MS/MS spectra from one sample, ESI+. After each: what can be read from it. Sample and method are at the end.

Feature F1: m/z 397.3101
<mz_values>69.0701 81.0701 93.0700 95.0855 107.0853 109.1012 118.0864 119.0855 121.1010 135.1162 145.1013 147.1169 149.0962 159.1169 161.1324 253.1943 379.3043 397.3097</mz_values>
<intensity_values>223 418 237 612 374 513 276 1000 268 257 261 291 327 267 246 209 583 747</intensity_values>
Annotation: Composition C27H41O2+; not identified further. Likely class: Steroids and steroid derivatives. RT 4.9 min.
Assigned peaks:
  69.0701: C5H9+
  81.0701: C6H9+
  93.0700: C7H9+
  95.0855: C7H11+
  107.0853: C8H11+
  109.1012: C8H13+
  119.0855: C9H11+
  121.1010: C9H13+
  135.1162: C10H15+
  145.1013: C11H13+
  147.1169: C11H15+
  149.0962: C10H13O+
  159.1169: C12H15+
  161.1324: C12H17+
  253.1943: C19H25+
  397.3097: C27H41O2+ precursor

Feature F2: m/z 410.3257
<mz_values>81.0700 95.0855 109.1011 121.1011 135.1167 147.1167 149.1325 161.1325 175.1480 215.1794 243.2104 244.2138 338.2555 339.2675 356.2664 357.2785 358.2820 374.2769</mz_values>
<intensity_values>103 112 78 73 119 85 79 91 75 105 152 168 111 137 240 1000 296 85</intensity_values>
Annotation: Likely formula C24H40O4 ([M+NH4]+, ion C24H44NO4+). Likely class: Steroids and steroid derivatives. RT 4.9 min.
Assigned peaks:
  81.0700: C6H9+
  95.0855: C7H11+
  109.1011: C8H13+
  121.1011: C9H13+
  135.1167: C10H15+
  147.1167: C11H15+
  149.1325: C11H17+
  161.1325: C12H17+
  175.1480: C13H19+
  215.1794: C16H23+
  339.2675: C24H35O+ (H9NO3 lost)
  357.2785: C24H37O2+ (2 H2O + NH3 lost)
Structure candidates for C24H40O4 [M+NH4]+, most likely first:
  Deoxycholic acid, CC(CCC(=O)O)C1CCC2C3CCC4CC(O)CCC4(C)C3CC(O)C12C: 0.07
  ChenoDeoxyCholic acid, CC(CCC(=O)O)C1CCC2C3C(O)CC4CC(O)CCC4(C)C3CCC12C: 0.03
  Avideoxycholic acid, CC(CCC(=O)O)C1C(O)CC2C3CCC4CC(O)CCC4(C)C3CCC21C: 0.03
  something else: 0.87

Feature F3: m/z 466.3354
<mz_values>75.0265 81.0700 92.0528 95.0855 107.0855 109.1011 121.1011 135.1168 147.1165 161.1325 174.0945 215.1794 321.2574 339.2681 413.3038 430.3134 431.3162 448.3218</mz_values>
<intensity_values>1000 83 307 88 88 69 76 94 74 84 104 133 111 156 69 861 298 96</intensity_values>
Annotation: Level 3: related to the [M+H]+ ion of Met-DCA, CSCCC(NC(=O)CCC(C)C1CCC2C3CCC4CC(O)CCC4(C)C3CC(O)C12C)C(=O)O, with -C2H2O2 (-58.0055 Da). Likely C27H47NO3S, observed as [M+H]+. The scaffold is a hypothesis. RT 5.0 min.
Assigned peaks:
  75.0265: C3H7S+
  81.0700: C6H9+
  92.0528: C3H10NS+
  95.0855: C7H11+
  107.0855: C8H11+
  109.1011: C8H13+
  121.1011: C9H13+
  135.1168: C10H15+
  147.1165: C11H15+
  161.1325: C12H17+
  174.0945: C8H16NOS+
  215.1794: C16H23+
  321.2574: C24H33+
  339.2681: C24H35O+
  430.3134: C27H44NOS+ (2 H2O lost)

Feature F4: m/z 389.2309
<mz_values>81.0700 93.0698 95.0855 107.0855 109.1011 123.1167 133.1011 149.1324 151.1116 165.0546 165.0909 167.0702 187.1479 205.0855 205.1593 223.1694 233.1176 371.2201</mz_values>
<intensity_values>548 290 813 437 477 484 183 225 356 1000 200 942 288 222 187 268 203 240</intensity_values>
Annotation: Composition C23H33O5+; not identified further. RT 5.1 min.
Assigned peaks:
  81.0700: C6H9+
  93.0698: C7H9+
  95.0855: C7H11+
  107.0855: C8H11+
  109.1011: C8H13+
  123.1167: C9H15+
  133.1011: C10H13+
  149.1324: C11H17+
  151.1116: C10H15O+
  165.0546: C9H9O3+
  165.0909: C10H13O2+
  167.0702: C9H11O3+
  187.1479: C14H19+
  205.0855: C12H13O3+
  205.1593: C14H21O+
  223.1694: C14H23O2+
  233.1176: C14H17O3+
  371.2201: C23H31O4+ (H2O lost)

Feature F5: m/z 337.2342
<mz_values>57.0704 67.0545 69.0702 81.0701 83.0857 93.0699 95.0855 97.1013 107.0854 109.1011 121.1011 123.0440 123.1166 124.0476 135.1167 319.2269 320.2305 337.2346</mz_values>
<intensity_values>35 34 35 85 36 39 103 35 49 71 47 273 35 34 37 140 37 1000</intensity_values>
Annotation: Composition C20H33O4+; not identified further. RT 5.1 min.
Assigned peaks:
  57.0704: C4H9+
  67.0545: C5H7+
  69.0702: C5H9+
  81.0701: C6H9+
  83.0857: C6H11+
  93.0699: C7H9+
  95.0855: C7H11+
  97.1013: C7H13+
  107.0854: C8H11+
  109.1011: C8H13+
  121.1011: C9H13+
  123.0440: C7H7O2+
  123.1166: C9H15+
  135.1167: C10H15+
  319.2269: C20H31O3+ (H2O lost)
  337.2346: C20H33O4+ precursor

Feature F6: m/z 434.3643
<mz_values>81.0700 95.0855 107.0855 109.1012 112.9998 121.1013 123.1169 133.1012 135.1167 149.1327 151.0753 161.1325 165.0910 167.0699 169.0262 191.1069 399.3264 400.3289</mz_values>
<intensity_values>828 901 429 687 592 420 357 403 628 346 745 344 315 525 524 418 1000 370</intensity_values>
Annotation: Composition C27H48NO3+; not identified further. Likely class: Steroids and steroid derivatives. RT 5.1 min.
Assigned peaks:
  81.0700: C6H9+
  95.0855: C7H11+
  107.0855: C8H11+
  109.1012: C8H13+
  121.1013: C9H13+
  123.1169: C9H15+
  133.1012: C10H13+
  135.1167: C10H15+
  149.1327: C11H17+
  151.0753: C9H11O2+
  161.1325: C12H17+
  165.0910: C10H13O2+
  167.0699: C9H11O3+
  191.1069: C12H15O2+
  399.3264: C27H43O2+ (H2O + NH3 lost)

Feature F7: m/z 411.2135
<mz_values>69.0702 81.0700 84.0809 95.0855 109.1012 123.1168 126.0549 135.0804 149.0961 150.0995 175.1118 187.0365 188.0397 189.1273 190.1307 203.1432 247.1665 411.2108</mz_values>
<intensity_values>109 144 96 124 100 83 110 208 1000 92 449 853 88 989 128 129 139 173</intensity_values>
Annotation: Likely formula C23H32O5 ([M+Na]+, ion C23H32NaO5+). RT 5.1 min.
Assigned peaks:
  69.0702: C5H9+
  81.0700: C6H9+
  95.0855: C7H11+
  109.1012: C8H13+
  123.1168: C9H15+
  135.0804: C9H11O+
  149.0961: C10H13O+
  175.1118: C12H15O+
  187.0365: C9H8NaO3+
  189.1273: C13H17O+
  203.1432: C14H19O+
  247.1665: C14H24NaO2+
  411.2108: C23H32NaO5+ precursor

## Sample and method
Species: Mus musculus
MS platform: Q Exactive
Sample: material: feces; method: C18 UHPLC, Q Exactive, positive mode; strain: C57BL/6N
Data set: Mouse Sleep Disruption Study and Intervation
Tags: Sleep Disruption
